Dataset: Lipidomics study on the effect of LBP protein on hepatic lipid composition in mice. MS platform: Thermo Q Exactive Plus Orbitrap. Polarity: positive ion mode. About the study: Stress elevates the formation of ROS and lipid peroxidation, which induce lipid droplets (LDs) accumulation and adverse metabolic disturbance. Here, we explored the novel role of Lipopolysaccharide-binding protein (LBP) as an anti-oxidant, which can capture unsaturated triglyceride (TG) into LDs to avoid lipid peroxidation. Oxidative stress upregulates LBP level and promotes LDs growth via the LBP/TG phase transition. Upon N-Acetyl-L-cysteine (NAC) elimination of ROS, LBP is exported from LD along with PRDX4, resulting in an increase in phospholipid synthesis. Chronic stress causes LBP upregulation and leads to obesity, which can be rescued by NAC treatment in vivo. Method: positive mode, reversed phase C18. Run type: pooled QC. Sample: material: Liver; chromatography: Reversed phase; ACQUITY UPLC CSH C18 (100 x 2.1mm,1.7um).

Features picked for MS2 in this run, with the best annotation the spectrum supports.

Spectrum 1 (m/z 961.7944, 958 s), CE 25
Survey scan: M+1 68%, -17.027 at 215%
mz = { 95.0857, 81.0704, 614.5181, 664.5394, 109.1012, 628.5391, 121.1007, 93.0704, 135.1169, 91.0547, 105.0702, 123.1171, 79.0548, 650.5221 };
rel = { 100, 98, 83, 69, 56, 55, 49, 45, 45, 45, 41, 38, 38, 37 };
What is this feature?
Composition C61H105N2O6+; not identified further. This ion alone may not settle the call. Confidence 0.96.
Fragment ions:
  664.5394 = C39H72N2O6+•
  650.5221 = C38H70N2O6+•
  135.1169 = C10H15+
  123.1171 = C9H15+
  121.1007 = C9H13+
  109.1012 = C8H13+
  105.0702 = C8H9+
  95.0857 = C7H11+
  93.0704 = C7H9+
  91.0547 = C7H7+
  81.0704 = C6H9+
  79.0548 = C6H7+

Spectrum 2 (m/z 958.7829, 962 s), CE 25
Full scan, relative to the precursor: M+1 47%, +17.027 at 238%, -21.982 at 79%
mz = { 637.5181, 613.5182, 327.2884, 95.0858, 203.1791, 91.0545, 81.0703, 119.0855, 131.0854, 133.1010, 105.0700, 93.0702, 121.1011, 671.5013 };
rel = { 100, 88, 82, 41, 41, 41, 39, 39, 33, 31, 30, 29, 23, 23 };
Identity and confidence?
[M+NH4]+ of TG 59:10, C62H100O6 (rule-based lipid annotation).
Fragment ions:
  637.5181 = C42H69O4+
  613.5182 = C40H69O4+
  203.1791 = C15H23+
  133.1010 = C10H13+
  131.0854 = C10H11+
  121.1011 = C9H13+
  119.0855 = C9H11+
  105.0700 = C8H9+
  95.0858 = C7H11+
  93.0702 = C7H9+
  91.0545 = C7H7+
  81.0703 = C6H9+

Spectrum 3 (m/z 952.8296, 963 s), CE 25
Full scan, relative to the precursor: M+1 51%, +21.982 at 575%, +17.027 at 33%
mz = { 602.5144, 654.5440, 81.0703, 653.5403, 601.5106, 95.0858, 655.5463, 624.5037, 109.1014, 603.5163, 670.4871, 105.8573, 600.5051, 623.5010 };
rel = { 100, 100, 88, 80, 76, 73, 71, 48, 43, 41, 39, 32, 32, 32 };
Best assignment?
Composition C61H110NO6+; not identified further. Confidence 0.91.
Fragment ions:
  654.5440 = C42H72NO4+
  653.5403 = C42H71NO4+•
  602.5144 = C38H68NO4+
  109.1014 = C8H13+
  95.0858 = C7H11+
  81.0703 = C6H9+

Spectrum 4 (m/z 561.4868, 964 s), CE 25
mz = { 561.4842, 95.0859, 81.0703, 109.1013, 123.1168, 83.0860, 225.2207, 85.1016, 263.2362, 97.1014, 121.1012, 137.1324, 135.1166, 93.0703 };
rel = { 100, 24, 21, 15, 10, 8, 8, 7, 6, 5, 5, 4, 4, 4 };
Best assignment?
C18H32O2, seen as [2M+H]+: FA 18:2.
Fragment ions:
  561.4842 = C36H65O4+ (precursor)
  137.1324 = C10H17+
  135.1166 = C10H15+
  123.1168 = C9H15+
  121.1012 = C9H13+
  109.1013 = C8H13+
  97.1014 = C7H13+
  95.0859 = C7H11+
  93.0703 = C7H9+
  85.1016 = C6H13+
  83.0860 = C6H11+
  81.0703 = C6H9+

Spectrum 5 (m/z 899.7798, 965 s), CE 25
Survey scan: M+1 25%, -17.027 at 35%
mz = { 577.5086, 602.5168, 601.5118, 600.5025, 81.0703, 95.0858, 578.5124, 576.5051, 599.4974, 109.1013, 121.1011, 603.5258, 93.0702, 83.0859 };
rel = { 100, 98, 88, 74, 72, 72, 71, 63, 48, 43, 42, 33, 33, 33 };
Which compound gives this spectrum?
Composition C56H103N2O6+; not identified further. This ion alone may not settle the call. Confidence 0.96.
Fragment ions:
  603.5258 = C38H69NO4+•
  602.5168 = C38H68NO4+
  600.5025 = C38H66NO4+
  577.5086 = C36H67NO4+•
  121.1011 = C9H13+
  109.1013 = C8H13+
  95.0858 = C7H11+
  93.0702 = C7H9+
  83.0859 = C6H11+
  81.0703 = C6H9+

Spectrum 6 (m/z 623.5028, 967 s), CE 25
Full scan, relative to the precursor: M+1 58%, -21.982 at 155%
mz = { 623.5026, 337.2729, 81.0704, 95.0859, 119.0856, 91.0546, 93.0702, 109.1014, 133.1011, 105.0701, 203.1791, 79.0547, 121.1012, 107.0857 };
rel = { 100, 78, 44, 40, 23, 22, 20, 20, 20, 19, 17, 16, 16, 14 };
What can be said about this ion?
Ion C41H67O4+, likely [M+H-H2O]+ of C41H68O5; structure open. Likely class: Glycerolipids. Confidence 0.92.
Fragment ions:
  623.5026 = C41H67O4+ (precursor)
  337.2729 = C21H37O3+
  203.1791 = C15H23+
  133.1011 = C10H13+
  121.1012 = C9H13+
  119.0856 = C9H11+
  109.1014 = C8H13+
  107.0857 = C8H11+
  105.0701 = C8H9+
  95.0859 = C7H11+
  93.0702 = C7H9+
  91.0546 = C7H7+
  81.0704 = C6H9+
  79.0547 = C6H7+

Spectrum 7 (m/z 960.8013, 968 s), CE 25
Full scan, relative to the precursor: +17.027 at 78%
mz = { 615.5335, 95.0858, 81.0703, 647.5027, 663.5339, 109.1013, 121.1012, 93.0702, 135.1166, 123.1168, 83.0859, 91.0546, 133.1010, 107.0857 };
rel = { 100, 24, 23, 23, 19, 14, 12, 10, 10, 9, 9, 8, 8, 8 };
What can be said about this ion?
triacylglycerol; TG 59:9; C62H102O6; [M+NH4]+.
Fragment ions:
  663.5339 = C44H71O4+
  647.5027 = C43H67O4+
  615.5335 = C40H71O4+
  135.1166 = C10H15+
  133.1010 = C10H13+
  123.1168 = C9H15+
  121.1012 = C9H13+
  109.1013 = C8H13+
  107.0857 = C8H11+
  95.0858 = C7H11+
  93.0702 = C7H9+
  91.0546 = C7H7+
  83.0859 = C6H11+
  81.0703 = C6H9+

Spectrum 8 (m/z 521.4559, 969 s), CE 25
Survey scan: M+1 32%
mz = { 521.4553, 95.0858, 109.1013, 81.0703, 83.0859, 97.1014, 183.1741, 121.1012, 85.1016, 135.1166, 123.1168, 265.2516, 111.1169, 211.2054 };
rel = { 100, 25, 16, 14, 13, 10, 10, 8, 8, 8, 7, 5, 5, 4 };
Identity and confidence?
Composition C33H61O4+; not identified further. Confidence 1.00.
Fragment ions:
  521.4553 = C33H61O4+ (precursor)
  211.2054 = C14H27O+
  183.1741 = C12H23O+
  135.1166 = C10H15+
  123.1168 = C9H15+
  121.1012 = C9H13+
  111.1169 = C8H15+
  109.1013 = C8H13+
  97.1014 = C7H13+
  95.0858 = C7H11+
  85.1016 = C6H13+
  83.0859 = C6H11+
  81.0703 = C6H9+

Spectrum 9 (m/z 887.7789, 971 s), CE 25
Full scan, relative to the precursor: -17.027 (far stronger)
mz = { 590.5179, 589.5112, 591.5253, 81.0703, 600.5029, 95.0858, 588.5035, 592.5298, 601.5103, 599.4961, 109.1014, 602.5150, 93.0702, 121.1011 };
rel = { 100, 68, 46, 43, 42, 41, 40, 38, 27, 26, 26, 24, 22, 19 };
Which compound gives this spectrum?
Composition C55H103N2O6+; not identified further. This ion alone may not settle the call. Confidence 0.98.
Fragment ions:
  602.5150 = C38H68NO4+
  601.5103 = C38H67NO4+•
  592.5298 = C37H70NO4+
  591.5253 = C37H69NO4+•
  590.5179 = C37H68NO4+
  121.1011 = C9H13+
  109.1014 = C8H13+
  95.0858 = C7H11+
  93.0702 = C7H9+
  81.0703 = C6H9+

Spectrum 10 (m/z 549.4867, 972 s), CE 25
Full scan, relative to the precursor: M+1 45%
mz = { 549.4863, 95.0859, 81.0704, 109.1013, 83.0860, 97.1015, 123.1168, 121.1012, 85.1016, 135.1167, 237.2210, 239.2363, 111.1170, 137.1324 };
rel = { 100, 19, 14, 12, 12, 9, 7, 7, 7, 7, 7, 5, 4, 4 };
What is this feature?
Composition C35H65O4+; not identified further. Likely class: Glycerolipids. Confidence 1.00.
Fragment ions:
  549.4863 = C35H65O4+ (precursor)
  237.2210 = C16H29O+
  137.1324 = C10H17+
  135.1167 = C10H15+
  123.1168 = C9H15+
  121.1012 = C9H13+
  111.1170 = C8H15+
  109.1013 = C8H13+
  97.1015 = C7H13+
  95.0859 = C7H11+
  85.1016 = C6H13+
  83.0860 = C6H11+
  81.0704 = C6H9+

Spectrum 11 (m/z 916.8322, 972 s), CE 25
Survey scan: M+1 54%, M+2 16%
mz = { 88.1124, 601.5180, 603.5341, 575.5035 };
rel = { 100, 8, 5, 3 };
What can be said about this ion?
Composition C58H110NO6+; not identified further. Likely class: Glycerolipids. Confidence 0.99.
Fragment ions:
  603.5341 = C39H71O4+
  601.5180 = C39H69O4+

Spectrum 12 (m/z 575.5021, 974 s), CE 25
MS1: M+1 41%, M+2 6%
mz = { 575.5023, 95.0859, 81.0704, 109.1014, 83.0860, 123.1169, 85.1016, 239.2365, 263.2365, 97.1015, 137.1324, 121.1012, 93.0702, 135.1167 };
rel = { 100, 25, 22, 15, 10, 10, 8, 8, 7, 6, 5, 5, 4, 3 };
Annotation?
Composition C37H67O4+; not identified further. Likely class: Glycerolipids. Confidence 1.00.
Fragment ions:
  575.5023 = C37H67O4+ (precursor)
  263.2365 = C18H31O+
  239.2365 = C16H31O+
  137.1324 = C10H17+
  135.1167 = C10H15+
  123.1169 = C9H15+
  121.1012 = C9H13+
  109.1014 = C8H13+
  97.1015 = C7H13+
  95.0859 = C7H11+
  93.0702 = C7H9+
  85.1016 = C6H13+
  83.0860 = C6H11+
  81.0704 = C6H9+

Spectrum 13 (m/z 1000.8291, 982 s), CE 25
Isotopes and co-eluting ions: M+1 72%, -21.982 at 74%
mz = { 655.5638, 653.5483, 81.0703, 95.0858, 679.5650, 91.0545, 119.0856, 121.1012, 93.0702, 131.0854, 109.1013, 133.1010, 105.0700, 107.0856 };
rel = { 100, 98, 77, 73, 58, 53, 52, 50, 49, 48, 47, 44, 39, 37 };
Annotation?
triacylglycerol; TG 62:10; C65H106O6; [M+NH4]+. Only the total of carbons and double bonds is known.
Fragment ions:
  679.5650 = C45H75O4+
  133.1010 = C10H13+
  131.0854 = C10H11+
  121.1012 = C9H13+
  119.0856 = C9H11+
  109.1013 = C8H13+
  107.0856 = C8H11+
  105.0700 = C8H9+
  95.0858 = C7H11+
  93.0702 = C7H9+
  91.0545 = C7H7+
  81.0703 = C6H9+

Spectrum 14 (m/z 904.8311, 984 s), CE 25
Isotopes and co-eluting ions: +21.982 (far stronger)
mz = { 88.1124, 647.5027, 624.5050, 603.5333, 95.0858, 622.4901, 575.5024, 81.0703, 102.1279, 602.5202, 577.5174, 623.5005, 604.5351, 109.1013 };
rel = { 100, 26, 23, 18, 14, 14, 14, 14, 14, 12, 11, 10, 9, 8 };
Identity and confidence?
Composition C57H110NO6+; not identified further. Confidence 0.94.
Fragment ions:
  603.5333 = C39H71O4+
  575.5024 = C37H67O4+
  109.1013 = C8H13+
  95.0858 = C7H11+
  81.0703 = C6H9+

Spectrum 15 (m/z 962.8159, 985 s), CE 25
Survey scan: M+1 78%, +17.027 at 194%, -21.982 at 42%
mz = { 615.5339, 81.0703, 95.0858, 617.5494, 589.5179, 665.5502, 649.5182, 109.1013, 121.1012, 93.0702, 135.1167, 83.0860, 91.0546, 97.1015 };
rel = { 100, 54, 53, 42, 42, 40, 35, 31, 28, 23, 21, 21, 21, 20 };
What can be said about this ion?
Lipid: TG 59:8 (C62H104O6, [M+NH4]+).
Fragment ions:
  665.5502 = C44H73O4+
  649.5182 = C43H69O4+
  617.5494 = C40H73O4+
  615.5339 = C40H71O4+
  589.5179 = C38H69O4+
  135.1167 = C10H15+
  121.1012 = C9H13+
  109.1013 = C8H13+
  97.1015 = C7H13+
  95.0858 = C7H11+
  93.0702 = C7H9+
  91.0546 = C7H7+
  83.0860 = C6H11+
  81.0703 = C6H9+

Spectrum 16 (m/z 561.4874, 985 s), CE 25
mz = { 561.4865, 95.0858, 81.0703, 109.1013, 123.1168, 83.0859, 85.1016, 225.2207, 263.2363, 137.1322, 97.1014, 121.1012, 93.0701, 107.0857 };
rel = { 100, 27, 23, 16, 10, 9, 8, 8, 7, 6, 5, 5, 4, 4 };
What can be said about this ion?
Composition C36H65O4+; not identified further. Confidence 1.00.
Fragment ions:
  561.4865 = C36H65O4+ (precursor)
  263.2363 = C18H31O+
  225.2207 = C15H29O+
  137.1322 = C10H17+
  123.1168 = C9H15+
  121.1012 = C9H13+
  109.1013 = C8H13+
  107.0857 = C8H11+
  97.1014 = C7H13+
  95.0858 = C7H11+
  93.0701 = C7H9+
  85.1016 = C6H13+
  83.0859 = C6H11+
  81.0703 = C6H9+

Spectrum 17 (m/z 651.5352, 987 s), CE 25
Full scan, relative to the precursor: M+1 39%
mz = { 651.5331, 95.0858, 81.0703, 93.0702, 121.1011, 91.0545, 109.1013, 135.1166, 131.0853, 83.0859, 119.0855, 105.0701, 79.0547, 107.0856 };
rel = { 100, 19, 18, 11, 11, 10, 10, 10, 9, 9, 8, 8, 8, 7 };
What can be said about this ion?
Best ion formula, uncertain: C43H71O4+.
Fragment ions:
  651.5331 = C43H71O4+ (precursor)
  135.1166 = C10H15+
  131.0853 = C10H11+
  121.1011 = C9H13+
  119.0855 = C9H11+
  109.1013 = C8H13+
  107.0856 = C8H11+
  105.0701 = C8H9+
  95.0858 = C7H11+
  93.0702 = C7H9+
  91.0545 = C7H7+
  83.0859 = C6H11+
  81.0703 = C6H9+
  79.0547 = C6H7+

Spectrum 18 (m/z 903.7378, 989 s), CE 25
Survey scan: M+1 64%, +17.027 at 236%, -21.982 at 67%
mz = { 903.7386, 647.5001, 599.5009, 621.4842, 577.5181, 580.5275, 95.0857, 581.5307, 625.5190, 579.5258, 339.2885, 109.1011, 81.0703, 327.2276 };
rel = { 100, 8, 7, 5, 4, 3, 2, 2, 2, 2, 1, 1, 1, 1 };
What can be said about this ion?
Ion C57H100NaO6+, likely [M+Na]+ of C57H100O6; structure open. Confidence 0.94.
Fragment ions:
  903.7386 = C57H100NaO6+ (precursor)
  647.5001 = C41H68NaO4+
  621.4842 = C39H66NaO4+
  599.5009 = C37H68NaO4+
  581.5307 = C40H69O2+
  109.1011 = C8H13+
  95.0857 = C7H11+
  81.0703 = C6H9+

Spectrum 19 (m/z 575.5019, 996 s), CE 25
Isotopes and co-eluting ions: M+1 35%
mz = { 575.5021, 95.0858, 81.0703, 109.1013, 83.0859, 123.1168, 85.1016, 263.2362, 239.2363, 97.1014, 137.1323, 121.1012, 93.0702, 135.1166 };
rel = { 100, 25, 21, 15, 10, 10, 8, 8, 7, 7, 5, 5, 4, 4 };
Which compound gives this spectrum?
Composition C37H67O4+; not identified further. Likely class: Glycerolipids. Confidence 1.00.
Fragment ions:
  575.5021 = C37H67O4+ (precursor)
  263.2362 = C18H31O+
  239.2363 = C16H31O+
  137.1323 = C10H17+
  135.1166 = C10H15+
  123.1168 = C9H15+
  121.1012 = C9H13+
  109.1013 = C8H13+
  97.1014 = C7H13+
  95.0858 = C7H11+
  93.0702 = C7H9+
  85.1016 = C6H13+
  83.0859 = C6H11+
  81.0703 = C6H9+

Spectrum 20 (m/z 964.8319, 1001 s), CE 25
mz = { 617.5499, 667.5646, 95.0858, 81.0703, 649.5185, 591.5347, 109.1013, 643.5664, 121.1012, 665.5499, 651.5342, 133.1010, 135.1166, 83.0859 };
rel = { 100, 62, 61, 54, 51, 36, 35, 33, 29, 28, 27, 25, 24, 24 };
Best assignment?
[M+NH4]+ of TG 59:7, C62H106O6 (rule-based lipid annotation).
Fragment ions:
  667.5646 = C44H75O4+
  665.5499 = C44H73O4+
  651.5342 = C43H71O4+
  649.5185 = C43H69O4+
  643.5664 = C42H75O4+
  617.5499 = C40H73O4+
  591.5347 = C38H71O4+
  135.1166 = C10H15+
  133.1010 = C10H13+
  121.1012 = C9H13+
  109.1013 = C8H13+
  95.0858 = C7H11+
  83.0859 = C6H11+
  81.0703 = C6H9+
